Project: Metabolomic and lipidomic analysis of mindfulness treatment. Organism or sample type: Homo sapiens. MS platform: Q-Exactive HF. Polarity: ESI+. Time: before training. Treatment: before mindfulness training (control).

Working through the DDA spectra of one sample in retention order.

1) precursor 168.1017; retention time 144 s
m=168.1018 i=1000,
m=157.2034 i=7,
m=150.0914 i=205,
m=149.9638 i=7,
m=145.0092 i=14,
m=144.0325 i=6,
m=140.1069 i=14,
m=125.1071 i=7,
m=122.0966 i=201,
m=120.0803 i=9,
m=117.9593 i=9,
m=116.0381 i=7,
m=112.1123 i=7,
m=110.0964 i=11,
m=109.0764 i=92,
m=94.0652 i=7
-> The ion is C9H14NO2+.
Peaks:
  110.0964 C7H12N+ (loss of C2H2O2)
  120.0803 C8H10N+ (loss of CH4O2)
  122.0966 C8H12N+ (loss of CH2O2)
  140.1069 C8H14NO+ (loss of CO)
  150.0914 C9H12NO+ (loss of H2O)
  168.1018 C9H14NO2+ precursor

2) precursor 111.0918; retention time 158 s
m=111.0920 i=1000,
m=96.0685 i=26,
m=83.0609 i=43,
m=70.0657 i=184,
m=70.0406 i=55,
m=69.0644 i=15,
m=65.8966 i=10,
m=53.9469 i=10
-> The ion is C6H11N2+.
Peaks:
  70.0657 C4H8N+ (loss of C2H3N)
  83.0609 C4H7N2+ (loss of C2H4)
  111.0920 C6H11N2+ precursor

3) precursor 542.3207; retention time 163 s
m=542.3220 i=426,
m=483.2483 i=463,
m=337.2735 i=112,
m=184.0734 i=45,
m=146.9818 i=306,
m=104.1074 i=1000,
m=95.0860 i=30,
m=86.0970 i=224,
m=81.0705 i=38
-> Likely formula C26H50NO7P ([M+Na]+, ion C26H50NNaO7P+).
Peaks:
  86.0970 C5H12N+
  104.1074 C5H14NO+
  146.9818 C2H5NaO4P+
  483.2483 C23H41NaO7P+ (loss of C3H9N)
  542.3220 C26H50NNaO7P+ precursor
